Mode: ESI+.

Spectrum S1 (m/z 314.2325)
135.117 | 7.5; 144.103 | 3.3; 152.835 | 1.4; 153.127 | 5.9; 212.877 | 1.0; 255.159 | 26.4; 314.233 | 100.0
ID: Ion formula C17H32NO4+; adduct and structure open. Likely class: Fatty Acyls. Retention 317 s.
Peak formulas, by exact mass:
- 135.117 C10H15+ (loss of C7H17NO4)
- 144.103 C7H14NO2+ (loss of C10H18O2)
- 153.127 C10H17O+ (loss of C7H15NO3)
- 255.159 C14H23O4+ (loss of C3H9N)
- 314.233 C17H32NO4+ precursor

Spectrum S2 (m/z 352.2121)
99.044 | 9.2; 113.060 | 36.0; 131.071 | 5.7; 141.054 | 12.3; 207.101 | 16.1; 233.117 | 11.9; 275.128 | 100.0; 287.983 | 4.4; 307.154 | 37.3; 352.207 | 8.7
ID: Best ion formula, uncertain: C19H30NO5+. Retention 341 s.
Peak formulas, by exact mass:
- 99.044 C5H7O2+
- 113.060 C6H9O2+
- 131.071 C6H11O3+
- 141.054 C7H9O3+
- 233.117 C14H17O3+ (loss of C5H13NO2)
- 275.128 C16H19O4+ (loss of C3H11NO)
- 307.154 C17H23O5+ (loss of C2H7N)

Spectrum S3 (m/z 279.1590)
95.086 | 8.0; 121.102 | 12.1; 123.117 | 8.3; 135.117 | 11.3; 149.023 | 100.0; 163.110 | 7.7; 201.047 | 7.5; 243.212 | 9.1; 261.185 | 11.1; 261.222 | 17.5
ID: Ion C16H23O4+, likely [M+H]+ of C16H22O4; structure open. Retention 430 s.
Possible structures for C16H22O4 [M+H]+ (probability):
- Dibutyl phthalate, CCCCOC(=O)c1ccccc1C(=O)OCCCC (0.30)
- Diisobutyl phthalate, CC(C)COC(=O)c1ccccc1C(=O)OCC(C)C (0.05)
- something else (0.65)
Peak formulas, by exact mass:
- 95.086 C7H11+ (loss of C9H12O4)
- 121.102 C9H13+ (loss of C7H10O4)
- 123.117 C9H15+ (loss of C7H8O4)
- 135.117 C10H15+ (loss of C6H8O4)
- 149.023 C8H5O3+ (loss of C8H18O)

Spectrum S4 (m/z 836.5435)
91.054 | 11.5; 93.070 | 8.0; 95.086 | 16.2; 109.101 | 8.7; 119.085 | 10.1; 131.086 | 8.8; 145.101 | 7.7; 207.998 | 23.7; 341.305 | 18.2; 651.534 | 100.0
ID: [M+H]+ of PS 40:6, C46H78NO10P (rule-based lipid annotation). Retention 597 s.
Peak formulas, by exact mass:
- 91.054 C7H7+
- 93.070 C7H9+
- 95.086 C7H11+
- 109.101 C8H13+
- 119.085 C9H11+
- 131.086 C10H11+
- 145.101 C11H13+
- 341.305 C21H41O3+

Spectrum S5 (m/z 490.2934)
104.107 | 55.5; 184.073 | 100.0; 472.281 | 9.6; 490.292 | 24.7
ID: Level 3: LPC 16:3 | C24H44NO7P | [M+H]+. Retention 602 s.
Peak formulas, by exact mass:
- 104.107 C5H14NO+
- 184.073 C5H15NO4P+
- 472.281 C24H43NO6P+ (loss of H2O)
- 490.292 C24H45NO7P+ precursor

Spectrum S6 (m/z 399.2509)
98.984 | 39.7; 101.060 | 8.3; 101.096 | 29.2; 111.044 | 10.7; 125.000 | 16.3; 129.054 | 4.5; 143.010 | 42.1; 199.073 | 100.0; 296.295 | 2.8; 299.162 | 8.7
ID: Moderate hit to Tri(butoxyethyl)phosphate, CCCCOCCOP(=O)(OCCOCCCC)OCCOCCCC; C18H39O7P as [M+H]+. The formula is firmer than the structure. Retention 647 s.
Peak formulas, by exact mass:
- 125.000 C2H6O4P+
- 143.010 C2H8O5P+
- 199.073 C6H16O5P+
- 299.162 C12H28O6P+ (loss of C6H12O)

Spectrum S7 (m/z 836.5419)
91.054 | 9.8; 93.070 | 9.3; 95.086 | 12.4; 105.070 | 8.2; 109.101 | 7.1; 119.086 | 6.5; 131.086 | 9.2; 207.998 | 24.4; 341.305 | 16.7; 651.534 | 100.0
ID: [M+H]+ of PS 40:6, C46H78NO10P (rule-based lipid annotation). Retention 659 s.
Peak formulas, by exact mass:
- 91.054 C7H7+
- 93.070 C7H9+
- 95.086 C7H11+
- 105.070 C8H9+
- 109.101 C8H13+
- 119.086 C9H11+
- 131.086 C10H11+
- 341.305 C21H41O3+

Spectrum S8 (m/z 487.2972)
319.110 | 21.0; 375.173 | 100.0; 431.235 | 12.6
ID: Ion C29H44O4P+, likely [M+H]+ of C29H43O4P; structure open. Likely class: Organic phosphoric acids and derivatives. Retention 685 s.
Possible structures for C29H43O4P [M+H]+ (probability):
- CC(C)(C)c1cc2c(c(C(C)(C)C)c1)OP(=O)(O)Oc1c(cc(C(C)(C)C)cc1C(C)(C)C)C2 (0.52)
- CC(C)(C)c1ccc2c(C(C)(C)C)c1Cc1c(C(C)(C)C)ccc(c1C(C)(C)C)OP(=O)(O)O2 (0.04)
- COP1(=O)Oc2c(cc(C(C)(C)C)cc2C(C)(C)C)-c2cc(C(C)(C)C)cc(C(C)(C)C)c2O1 (0.04)
- CC(C)(C)c1cc2c(c(C(C)(C)C)c1)Cc1c(cc(C(C)(C)C)cc1C(C)(C)C)OP(=O)(O)O2 (0.04)
- something else (0.36)
Peak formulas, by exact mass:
- 319.110 C17H20O4P+ (loss of C12H24)
- 375.173 C21H28O4P+ (loss of C8H16)
- 431.235 C25H36O4P+ (loss of C4H8)

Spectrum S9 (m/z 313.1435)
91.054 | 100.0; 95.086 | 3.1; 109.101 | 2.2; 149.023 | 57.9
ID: [M+H]+ of C19H20O4: Benzyl butyl phthalate, CCCCOC(=O)c1ccccc1C(=O)OCc1ccccc1, or an isomer much like it. Retention 695 s.
Possible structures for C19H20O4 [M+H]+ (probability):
- Benzyl butyl phthalate, CCCCOC(=O)c1ccccc1C(=O)OCc1ccccc1 (0.94)
- something else (0.06)
Peak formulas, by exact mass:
- 91.054 C7H7+
- 149.023 C8H5O3+ (loss of C11H16O)

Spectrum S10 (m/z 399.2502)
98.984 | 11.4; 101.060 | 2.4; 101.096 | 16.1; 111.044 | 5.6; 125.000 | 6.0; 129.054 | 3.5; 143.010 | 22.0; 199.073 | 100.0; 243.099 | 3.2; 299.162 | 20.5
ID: Tentative: Tri(butoxyethyl)phosphate (C18H39O7P, [M+H]+), CCCCOCCOP(=O)(OCCOCCCC)OCCOCCCC, or a close isomer. Retention 704 s.
Peak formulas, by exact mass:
- 98.984 H4O4P+
- 101.096 C6H13O+
- 125.000 C2H6O4P+
- 143.010 C2H8O5P+
- 199.073 C6H16O5P+
- 243.099 C8H20O6P+ (loss of C10H20O)
- 299.162 C12H28O6P+ (loss of C6H12O)

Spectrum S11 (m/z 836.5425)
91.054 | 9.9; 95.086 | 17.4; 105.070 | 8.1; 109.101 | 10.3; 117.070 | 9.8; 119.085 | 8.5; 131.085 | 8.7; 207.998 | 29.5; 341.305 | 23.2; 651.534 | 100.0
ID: phosphatidylserine; PS 40:6; C46H78NO10P; [M+H]+. Only the total of carbons and double bonds is known. Retention 727 s.
Peak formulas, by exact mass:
- 91.054 C7H7+
- 95.086 C7H11+
- 105.070 C8H9+
- 109.101 C8H13+
- 117.070 C9H9+
- 119.085 C9H11+
- 131.085 C10H11+
- 341.305 C21H41O3+

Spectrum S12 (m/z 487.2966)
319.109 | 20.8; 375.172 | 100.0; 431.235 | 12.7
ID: Ion C29H44O4P+, likely [M+H]+ of C29H43O4P; structure open. Retention 752 s.
Possible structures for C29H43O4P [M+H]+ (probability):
- CC(C)(C)c1cc2c(c(C(C)(C)C)c1)OP(=O)(O)Oc1c(cc(C(C)(C)C)cc1C(C)(C)C)C2 (0.52)
- CC(C)(C)c1ccc2c(C(C)(C)C)c1Cc1c(C(C)(C)C)ccc(c1C(C)(C)C)OP(=O)(O)O2 (0.04)
- COP1(=O)Oc2c(cc(C(C)(C)C)cc2C(C)(C)C)-c2cc(C(C)(C)C)cc(C(C)(C)C)c2O1 (0.04)
- CC(C)(C)c1cc2c(c(C(C)(C)C)c1)Cc1c(cc(C(C)(C)C)cc1C(C)(C)C)OP(=O)(O)O2 (0.04)
- something else (0.36)
Peak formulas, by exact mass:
- 319.109 C17H20O4P+ (loss of C12H24)
- 375.172 C21H28O4P+ (loss of C8H16)
- 431.235 C25H36O4P+ (loss of C4H8)

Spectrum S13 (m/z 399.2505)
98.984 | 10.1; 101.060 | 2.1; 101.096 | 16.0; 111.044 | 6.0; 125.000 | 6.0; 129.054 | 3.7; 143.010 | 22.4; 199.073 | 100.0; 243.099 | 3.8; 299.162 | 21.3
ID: Level 3: C18H39O7P | [M+H]+ | Tri(butoxyethyl)phosphate or isomer | CCCCOCCOP(=O)(OCCOCCCC)OCCOCCCC. Retention 770 s.
Peak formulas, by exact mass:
- 98.984 H4O4P+
- 101.096 C6H13O+
- 125.000 C2H6O4P+
- 143.010 C2H8O5P+
- 199.073 C6H16O5P+
- 243.099 C8H20O6P+ (loss of C10H20O)
- 299.162 C12H28O6P+ (loss of C6H12O)

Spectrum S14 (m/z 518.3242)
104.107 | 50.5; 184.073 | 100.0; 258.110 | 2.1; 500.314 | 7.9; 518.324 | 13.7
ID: lysophosphatidylcholine; LPC 18:3; C26H48NO7P; [M+H]+. Retention 785 s.
Peak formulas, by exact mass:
- 104.107 C5H14NO+
- 184.073 C5H15NO4P+
- 500.314 C26H47NO6P+ (loss of H2O)
- 518.324 C26H49NO7P+ precursor

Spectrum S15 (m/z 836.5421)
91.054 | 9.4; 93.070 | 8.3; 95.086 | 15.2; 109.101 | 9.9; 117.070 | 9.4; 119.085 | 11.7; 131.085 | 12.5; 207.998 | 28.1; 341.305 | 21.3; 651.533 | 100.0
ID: [M+H]+ of PS 40:6, C46H78NO10P (rule-based lipid annotation). Sum composition; the individual chains are not resolved. Retention 796 s.
Peak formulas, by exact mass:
- 91.054 C7H7+
- 93.070 C7H9+
- 95.086 C7H11+
- 109.101 C8H13+
- 117.070 C9H9+
- 119.085 C9H11+
- 131.085 C10H11+
- 341.305 C21H41O3+

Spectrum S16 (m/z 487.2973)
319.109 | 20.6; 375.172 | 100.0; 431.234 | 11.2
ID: Ion C29H44O4P+, likely [M+H]+ of C29H43O4P; structure open. Likely class: Organic phosphoric acids and derivatives. Retention 821 s.
Possible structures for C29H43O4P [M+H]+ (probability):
- CC(C)(C)c1cc2c(c(C(C)(C)C)c1)OP(=O)(O)Oc1c(cc(C(C)(C)C)cc1C(C)(C)C)C2 (0.52)
- CC(C)(C)c1ccc2c(C(C)(C)C)c1Cc1c(C(C)(C)C)ccc(c1C(C)(C)C)OP(=O)(O)O2 (0.04)
- COP1(=O)Oc2c(cc(C(C)(C)C)cc2C(C)(C)C)-c2cc(C(C)(C)C)cc(C(C)(C)C)c2O1 (0.04)
- CC(C)(C)c1cc2c(c(C(C)(C)C)c1)Cc1c(cc(C(C)(C)C)cc1C(C)(C)C)OP(=O)(O)O2 (0.04)
- something else (0.36)
Peak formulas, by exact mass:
- 319.109 C17H20O4P+ (loss of C12H24)
- 375.172 C21H28O4P+ (loss of C8H16)
- 431.234 C25H36O4P+ (loss of C4H8)

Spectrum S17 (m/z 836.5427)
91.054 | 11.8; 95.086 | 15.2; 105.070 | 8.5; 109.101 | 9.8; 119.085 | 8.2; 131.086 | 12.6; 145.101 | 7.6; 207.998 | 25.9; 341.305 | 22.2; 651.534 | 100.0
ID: [M+H]+ of PS 40:6, C46H78NO10P (rule-based lipid annotation). Sum composition; the individual chains are not resolved. Retention 863 s.
Peak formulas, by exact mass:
- 91.054 C7H7+
- 95.086 C7H11+
- 105.070 C8H9+
- 109.101 C8H13+
- 119.085 C9H11+
- 131.086 C10H11+
- 145.101 C11H13+
- 341.305 C21H41O3+

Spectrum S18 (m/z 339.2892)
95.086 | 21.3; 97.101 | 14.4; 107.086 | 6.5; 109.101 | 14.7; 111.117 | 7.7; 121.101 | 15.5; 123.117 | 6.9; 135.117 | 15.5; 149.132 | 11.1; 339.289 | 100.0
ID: Ion formula C21H39O3+; adduct and structure open. Retention 885 s.
Peak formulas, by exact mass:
- 95.086 C7H11+
- 97.101 C7H13+
- 107.086 C8H11+
- 109.101 C8H13+
- 111.117 C8H15+
- 121.101 C9H13+
- 123.117 C9H15+
- 135.117 C10H15+
- 149.132 C11H17+ (loss of C10H22O3)
- 339.289 C21H39O3+ precursor

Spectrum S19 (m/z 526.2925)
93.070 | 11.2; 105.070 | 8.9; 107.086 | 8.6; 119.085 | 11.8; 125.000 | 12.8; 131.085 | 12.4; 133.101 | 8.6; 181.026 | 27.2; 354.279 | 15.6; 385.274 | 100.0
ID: Fragments are those of a lysophosphatidylethanolamine. Mass fits LPE 22:6, C27H44NO7P, as [M+H]+. Retention 904 s.
Peak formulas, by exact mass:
- 93.070 C7H9+
- 105.070 C8H9+
- 107.086 C8H11+
- 119.085 C9H11+
- 131.085 C10H11+
- 133.101 C10H13+
- 181.026 C5H10O5P+
- 354.279 C24H36NO+ (loss of C3H9O6P)
- 385.274 C25H37O3+ (loss of C2H8NO4P)

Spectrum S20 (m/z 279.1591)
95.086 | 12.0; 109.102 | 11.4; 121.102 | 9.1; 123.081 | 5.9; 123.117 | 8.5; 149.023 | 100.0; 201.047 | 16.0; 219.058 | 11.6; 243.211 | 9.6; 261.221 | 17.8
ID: Ion C16H23O4+, likely [M+H]+ of C16H22O4; structure open. Retention 971 s.
Possible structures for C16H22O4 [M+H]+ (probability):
- Dibutyl phthalate, CCCCOC(=O)c1ccccc1C(=O)OCCCC (0.30)
- Diisobutyl phthalate, CC(C)COC(=O)c1ccccc1C(=O)OCC(C)C (0.05)
- something else (0.65)
Peak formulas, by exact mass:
- 95.086 C7H11+ (loss of C9H12O4)
- 109.102 C8H13+ (loss of C8H10O4)
- 121.102 C9H13+ (loss of C7H10O4)
- 123.081 C8H11O+ (loss of C8H12O3)
- 123.117 C9H15+ (loss of C7H8O4)
- 149.023 C8H5O3+ (loss of C8H18O)

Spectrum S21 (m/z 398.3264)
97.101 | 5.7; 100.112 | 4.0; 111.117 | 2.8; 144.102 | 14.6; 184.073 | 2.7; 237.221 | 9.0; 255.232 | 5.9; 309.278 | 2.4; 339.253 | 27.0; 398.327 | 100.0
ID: Ion formula C23H44NO4+; adduct and structure open. Likely class: Fatty Acyls. Retention 982 s.
Peak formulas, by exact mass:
- 97.101 C7H13+
- 100.112 C6H14N+
- 111.117 C8H15+
- 144.102 C7H14NO2+
- 184.073 C9H12O4+•
- 237.221 C16H29O+ (loss of C7H15NO3)
- 255.232 C16H31O2+ (loss of C7H13NO2)
- 309.278 C20H37O2+ (loss of C3H7NO2)
- 339.253 C20H35O4+ (loss of C3H9N)
- 398.327 C23H44NO4+ precursor

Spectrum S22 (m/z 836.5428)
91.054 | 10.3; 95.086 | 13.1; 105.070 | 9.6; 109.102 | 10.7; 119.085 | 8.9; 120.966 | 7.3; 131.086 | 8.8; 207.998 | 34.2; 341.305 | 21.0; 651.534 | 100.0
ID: Lipid: PS 40:6 (C46H78NO10P, [M+H]+). Retention 985 s.
Peak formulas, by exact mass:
- 91.054 C7H7+
- 95.086 C7H11+
- 105.070 C8H9+
- 109.102 C8H13+
- 119.085 C9H11+
- 131.086 C10H11+
- 341.305 C21H41O3+

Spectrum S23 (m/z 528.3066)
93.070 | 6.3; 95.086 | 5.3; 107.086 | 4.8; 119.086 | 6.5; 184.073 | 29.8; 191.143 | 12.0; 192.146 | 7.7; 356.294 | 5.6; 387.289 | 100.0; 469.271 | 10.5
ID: Ion formula C27H47NO7P+; adduct and structure open. Likely class: Glycerophospholipids. Retention 1007 s.
Peak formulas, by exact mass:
- 93.070 C7H9+
- 95.086 C7H11+
- 107.086 C8H11+
- 119.086 C9H11+
- 184.073 C5H15NO4P+
- 191.143 C13H19O+
- 356.294 C24H38NO+ (loss of C3H9O6P)
- 387.289 C25H39O3+ (loss of C2H8NO4P)
- 469.271 C25H42O6P+ (loss of C2H5NO)

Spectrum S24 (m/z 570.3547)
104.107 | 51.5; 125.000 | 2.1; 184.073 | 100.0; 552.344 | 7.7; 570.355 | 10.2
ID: lysophosphatidylcholine; LPC 22:5; C30H52NO7P; [M+H]+. Retention 1032 s.
Peak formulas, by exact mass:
- 104.107 C5H14NO+
- 184.073 C5H15NO4P+
- 552.344 C30H51NO6P+ (loss of H2O)
- 570.355 C30H53NO7P+ precursor

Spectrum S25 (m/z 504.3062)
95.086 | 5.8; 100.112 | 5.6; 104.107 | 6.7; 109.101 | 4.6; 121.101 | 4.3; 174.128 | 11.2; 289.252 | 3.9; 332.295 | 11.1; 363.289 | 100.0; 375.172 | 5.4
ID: [M+H]+ of LPE 20:3, C25H46NO7P (rule-based lipid annotation). The chain is known only by its carbons and double bonds. Retention 1040 s.
Peak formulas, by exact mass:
- 95.086 C7H11+
- 100.112 C6H14N+
- 109.101 C8H13+
- 121.101 C9H13+
- 174.128 C12H16N+
- 332.295 C22H38NO+ (loss of C3H9O6P)
- 363.289 C23H39O3+ (loss of C2H8NO4P)

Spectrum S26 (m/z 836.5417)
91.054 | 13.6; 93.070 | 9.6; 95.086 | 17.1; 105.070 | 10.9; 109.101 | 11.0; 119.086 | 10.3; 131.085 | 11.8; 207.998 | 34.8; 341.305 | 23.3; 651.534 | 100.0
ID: Fragments are those of a phosphatidylserine. Mass fits PS 40:6, C46H78NO10P, as [M+H]+. Retention 1048 s.
Peak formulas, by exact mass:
- 91.054 C7H7+
- 93.070 C7H9+
- 95.086 C7H11+
- 105.070 C8H9+
- 109.101 C8H13+
- 119.086 C9H11+
- 131.085 C10H11+
- 341.305 C21H41O3+

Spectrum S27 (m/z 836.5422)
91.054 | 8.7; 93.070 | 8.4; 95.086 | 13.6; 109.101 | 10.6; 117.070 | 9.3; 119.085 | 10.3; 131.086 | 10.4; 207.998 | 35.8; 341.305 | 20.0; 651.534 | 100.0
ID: Level 3: PS 40:6 | C46H78NO10P | [M+H]+. Only the total of carbons and double bonds is known. Retention 1112 s.
Peak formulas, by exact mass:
- 91.054 C7H7+
- 93.070 C7H9+
- 95.086 C7H11+
- 109.101 C8H13+
- 117.070 C9H9+
- 119.085 C9H11+
- 131.086 C10H11+
- 341.305 C21H41O3+

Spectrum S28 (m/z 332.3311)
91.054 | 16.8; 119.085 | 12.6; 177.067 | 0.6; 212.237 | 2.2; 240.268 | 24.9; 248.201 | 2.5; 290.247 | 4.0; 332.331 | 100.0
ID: [M]+ of C23H42N: Benzyl-dimethyl-tetradecylammonium, CCCCCCCCCCCCCC[N+](C)(C)Cc1ccccc1, or an isomer much like it. Likely class: Benzene and substituted derivatives. Retention 1135 s.
Possible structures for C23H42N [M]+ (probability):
- Benzyl-dimethyl-tetradecylammonium, CCCCCCCCCCCCCC[N+](C)(C)Cc1ccccc1 (0.94)
- something else (0.06)
Peak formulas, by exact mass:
- 91.054 C7H7+
- 119.085 C9H11+
- 212.237 C14H30N+ (loss of C9H12)
- 240.268 C16H34N+ (loss of C7H8)
- 332.331 C23H42N+ precursor

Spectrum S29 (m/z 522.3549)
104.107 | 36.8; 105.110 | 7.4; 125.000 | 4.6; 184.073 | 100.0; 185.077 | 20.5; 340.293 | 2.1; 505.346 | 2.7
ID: Level 3: LPC 18:1 | C26H52NO7P | [M+H]+. Retention 1171 s.
Peak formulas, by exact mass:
- 104.107 C5H14NO+
- 125.000 C2H6O4P+
- 184.073 C5H15NO4P+

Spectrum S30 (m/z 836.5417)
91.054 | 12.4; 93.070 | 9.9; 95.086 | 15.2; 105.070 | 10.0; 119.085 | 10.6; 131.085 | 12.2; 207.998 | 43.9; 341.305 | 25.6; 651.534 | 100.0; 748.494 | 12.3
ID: [M+H]+ of PS 40:6, C46H78NO10P (rule-based lipid annotation). Only the total of carbons and double bonds is known. Retention 1175 s.
Peak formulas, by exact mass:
- 91.054 C7H7+
- 93.070 C7H9+
- 95.086 C7H11+
- 105.070 C8H9+
- 119.085 C9H11+
- 131.085 C10H11+
- 341.305 C21H41O3+
- 748.494 C42H71NO8P+ (loss of C4H8O2)

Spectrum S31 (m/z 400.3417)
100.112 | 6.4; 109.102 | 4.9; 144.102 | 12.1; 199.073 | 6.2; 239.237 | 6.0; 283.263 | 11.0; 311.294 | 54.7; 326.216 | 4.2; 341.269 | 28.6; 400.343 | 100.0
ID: Ion formula C23H46NO4+; adduct and structure open. Retention 1224 s.
Peak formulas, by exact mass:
- 100.112 C6H14N+
- 109.102 C8H13+
- 144.102 C7H14NO2+
- 239.237 C16H31O+ (loss of C7H15NO3)
- 283.263 C18H35O2+ (loss of C5H11NO2)
- 311.294 C20H39O2+ (loss of C3H7NO2)
- 341.269 C20H37O4+ (loss of C3H9N)
- 400.343 C23H46NO4+ precursor

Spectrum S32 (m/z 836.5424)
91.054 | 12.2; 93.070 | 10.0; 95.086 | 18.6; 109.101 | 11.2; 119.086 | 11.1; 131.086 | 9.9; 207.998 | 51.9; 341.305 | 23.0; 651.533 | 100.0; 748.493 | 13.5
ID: phosphatidylserine; PS 40:6; C46H78NO10P; [M+H]+. Only the total of carbons and double bonds is known. Retention 1237 s.
Peak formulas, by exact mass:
- 91.054 C7H7+
- 93.070 C7H9+
- 95.086 C7H11+
- 109.101 C8H13+
- 119.086 C9H11+
- 131.086 C10H11+
- 341.305 C21H41O3+
- 748.493 C42H71NO8P+ (loss of C4H8O2)

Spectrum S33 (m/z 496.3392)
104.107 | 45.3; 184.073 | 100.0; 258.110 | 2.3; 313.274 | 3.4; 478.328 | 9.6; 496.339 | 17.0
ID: Lipid: LPC 16:0 (C24H50NO7P, [M+H]+). Retention 1242 s.
Peak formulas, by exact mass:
- 104.107 C5H14NO+
- 184.073 C5H15NO4P+
- 478.328 C24H49NO6P+ (loss of H2O)
- 496.339 C24H51NO7P+ precursor

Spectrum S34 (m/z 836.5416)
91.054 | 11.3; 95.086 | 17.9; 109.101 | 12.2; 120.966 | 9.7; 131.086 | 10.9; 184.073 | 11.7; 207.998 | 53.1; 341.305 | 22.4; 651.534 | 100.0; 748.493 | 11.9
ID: Level 3: PS 40:6 | C46H78NO10P | [M+H]+. Retention 1309 s.
Peak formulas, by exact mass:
- 91.054 C7H7+
- 95.086 C7H11+
- 109.101 C8H13+
- 131.086 C10H11+
- 341.305 C21H41O3+
- 748.493 C42H71NO8P+ (loss of C4H8O2)

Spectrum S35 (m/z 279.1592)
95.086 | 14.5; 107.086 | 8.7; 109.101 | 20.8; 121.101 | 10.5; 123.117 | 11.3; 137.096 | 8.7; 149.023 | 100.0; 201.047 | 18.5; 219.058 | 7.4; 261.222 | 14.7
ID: Ion C16H23O4+, likely [M+H]+ of C16H22O4; structure open. Retention 1357 s.
Possible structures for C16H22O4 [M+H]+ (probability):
- Dibutyl phthalate, CCCCOC(=O)c1ccccc1C(=O)OCCCC (0.30)
- Diisobutyl phthalate, CC(C)COC(=O)c1ccccc1C(=O)OCC(C)C (0.05)
- something else (0.65)
Peak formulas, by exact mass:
- 95.086 C7H11+ (loss of C9H12O4)
- 107.086 C8H11+ (loss of C8H12O4)
- 109.101 C8H13+ (loss of C8H10O4)
- 121.101 C9H13+ (loss of C7H10O4)
- 123.117 C9H15+ (loss of C7H8O4)
- 137.096 C9H13O+ (loss of C7H10O3)
- 149.023 C8H5O3+ (loss of C8H18O)

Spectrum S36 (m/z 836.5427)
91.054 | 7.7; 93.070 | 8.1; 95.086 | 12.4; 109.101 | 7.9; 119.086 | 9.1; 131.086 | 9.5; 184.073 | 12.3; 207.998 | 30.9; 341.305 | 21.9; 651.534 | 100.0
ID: Fragments are those of a phosphatidylserine. Mass fits PS 40:6, C46H78NO10P, as [M+H]+. Retention 1376 s.
Peak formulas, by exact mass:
- 91.054 C7H7+
- 93.070 C7H9+
- 95.086 C7H11+
- 109.101 C8H13+
- 119.086 C9H11+
- 131.086 C10H11+
- 341.305 C21H41O3+

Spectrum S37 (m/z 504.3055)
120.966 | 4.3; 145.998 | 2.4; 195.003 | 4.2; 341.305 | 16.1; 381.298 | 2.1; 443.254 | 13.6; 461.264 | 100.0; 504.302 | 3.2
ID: C23H48NO7P, seen as [M+Na]+: LPE 18:0. Retention 1389 s.
Peak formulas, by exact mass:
- 145.998 C2H6NNaO3P+
- 195.003 C3H9NaO6P+
- 341.305 C21H41O3+ (loss of C2H7NNaO4P)
- 381.298 C21H42NaO4+ (loss of C2H6NO3P)
- 443.254 C21H41NaO6P+ (loss of C2H7NO)
- 461.264 C21H43NaO7P+ (loss of C2H5N)
- 504.302 C23H48NNaO7P+ precursor

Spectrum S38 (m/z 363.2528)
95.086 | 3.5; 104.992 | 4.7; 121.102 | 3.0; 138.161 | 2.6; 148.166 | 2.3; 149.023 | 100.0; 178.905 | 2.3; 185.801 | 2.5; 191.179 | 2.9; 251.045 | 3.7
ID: Ion C22H35O4+, likely [M+H]+ of C22H34O4; structure open. Likely class: Benzene and substituted derivatives. Retention 1479 s.
Possible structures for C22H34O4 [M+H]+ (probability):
- Diheptyl phthalate, CCCCCCCOC(=O)c1ccccc1C(=O)OCCCCCCC (0.09)
- 2-tetradecoxycarbonylbenzoic acid, CCCCCCCCCCCCCCOC(=O)c1ccccc1C(=O)O (0.05)
- Diisoheptyl phthalate, CC(C)CCCCOC(=O)c1ccccc1C(=O)OCCCCC(C)C (0.04)
- something else (0.82)
Peak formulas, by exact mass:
- 149.023 C8H5O3+

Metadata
Sample origin: Mus musculus
Acquired on: LTQ Orbitrap Velos Pro
Preparation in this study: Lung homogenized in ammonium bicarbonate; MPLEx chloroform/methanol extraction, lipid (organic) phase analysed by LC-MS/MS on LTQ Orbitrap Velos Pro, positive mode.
Material: lung
Method: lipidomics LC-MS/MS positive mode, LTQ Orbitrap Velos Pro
Time: 2 days
Study: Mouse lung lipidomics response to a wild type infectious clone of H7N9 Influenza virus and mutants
